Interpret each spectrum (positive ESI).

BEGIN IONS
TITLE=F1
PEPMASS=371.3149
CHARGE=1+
55.0544 8 C4H7+
57.0701 20 C4H9+
69.0698 2 C5H9+
71.0855 27 C5H11+
83.0490 7
95.0853 2
97.1010 7
101.0596 52 C5H9O2+
111.0439 47 C6H7O2+
121.0282 3
123.0801 2
129.0544 84 C6H9O3+
141.0655 3
147.0650 100 C6H11O4+
148.0684 5
165.1272 2
202.0385 4
203.0226 3
220.0487 6
241.1795 2 C14H25O3+
300.1810 2
330.0863 2
END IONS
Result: Formula C22H42O4, ion [M+H]+. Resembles Di(2-ethylhexyl) adipate (C(OC(=O)CCCCC(=O)OCC(CC)CCCC)C(CC)CCCC) but not peak for peak; possibly an isomer. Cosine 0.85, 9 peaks. Eluted at 0.7 min.

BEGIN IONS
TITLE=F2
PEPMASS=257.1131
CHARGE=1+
60.0446 14 C2H6NO+
70.0288 5 C3H4NO+
95.0490 4
95.0851 3
100.0755 100 C5H10NO+
112.0391 11 C5H6NO2+
137.0594 4
151.0746 4
152.0700 5 C8H10NO2+
163.0748 3
167.0554 4
169.0972 4 C8H13N2O2+
179.0670 4
179.0835 5
180.0647 11 C9H10NO3+
194.0784 15
197.0945 5
211.1075 17 C10H15N2O3+
212.0376 6
221.0925 5 C11H13N2O3+
239.1030 16 C11H15N2O4+
257.1134 5 precursor
END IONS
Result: Tentative composition C11H17N2O5+. Estimated probability 0.64. Eluted at 0.7 min.

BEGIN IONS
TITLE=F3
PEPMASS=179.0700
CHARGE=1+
55.0180 4 C3H3O+
57.0337 9 C3H5O+
79.0541 6 C6H7+
81.0698 3 C6H9+
85.0282 3 C4H5O2+
91.0540 5 C7H7+
95.0490 48 C6H7O+
105.0697 31 C8H9+
107.0489 8 C7H7O+
109.0282 3 C6H5O2+
109.0646 3 C7H9O+
111.0439 5 C6H7O2+
115.0540 4 C9H7+
119.0489 14 C8H7O+
123.0438 4 C7H7O2+
133.0646 38 C9H9O+
135.0438 14 C8H7O2+
137.0595 12 C8H9O2+
151.0751 9 C9H11O2+
161.0594 59 C10H9O2+
162.0632 4
179.0699 100 precursor
END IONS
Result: Ion formula C10H11O3+; adduct and structure open. Estimated probability 1.00. Eluted at 0.8 min.

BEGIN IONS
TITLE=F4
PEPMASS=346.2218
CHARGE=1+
62.0601 4 C2H8NO+
81.0697 5 C6H9+
84.0806 4 C5H10N+
85.0648 2
101.0233 3 C4H5O3+
102.0912 67 C5H12NO+
123.1167 13 C9H15+
128.1068 2
145.0496 6 C6H9O4+
184.1691 3 C11H22NO+
189.0753 6 C8H13O5+
206.1023 10 C8H16NO5+
246.1331 43 C11H20NO5+
247.1363 3
346.2215 100 precursor
END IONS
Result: C17H32NO6+; most likely C17H31NO6 as [M+H]+. No structure assigned. Estimated probability 0.99. Eluted at 0.7 min.
Chance of each structure for C17H31NO6 [M+H]+: CC1(C)CC(O)CC(C)(C)N1CCOC(=O)CCC(=O)OCCO (in silico), p=0.16 | COC(=O)CC(OCCN1C(C)(C)CC(O)CC1(C)C)C(=O)OC, p=0.03 | none of these, p=0.81

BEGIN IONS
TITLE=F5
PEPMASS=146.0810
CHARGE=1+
55.0545 7 C4H7+
72.0807 64 C4H10N+
86.0599 4
86.0964 7
91.0541 20
100.0755 100 C5H10NO+
100.1119 31
101.0789 4
103.0540 5
105.0691 4
115.0539 9
117.0697 23
118.0650 39
118.0729 5
119.0489 7
119.0852 9
122.0190 17
123.9640 3
124.0148 4
128.0493 22
129.0696 3
139.0726 10
END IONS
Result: C6H12NO3+; most likely C6H11NO3 as [M+H]+. No structure assigned. Estimated probability 0.97. Eluted at 0.7 min.
Chance of each structure for C6H11NO3 [M+H]+: 2-formamido-3-methylbutanoic acid, CC(C)C(NC=O)C(=O)O, p=0.48 | none of these, p=0.52

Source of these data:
Species: Alternaria
Mass spectrometer: Q Exactive
Preparation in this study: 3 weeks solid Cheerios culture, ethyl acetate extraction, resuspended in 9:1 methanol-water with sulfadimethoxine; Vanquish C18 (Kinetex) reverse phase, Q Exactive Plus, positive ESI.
Material: fungal culture extract
Time: 3 weeks
Extract: ethyl acetate
Method: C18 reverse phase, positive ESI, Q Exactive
Project: Chemical and Genetic Fungal Diversity
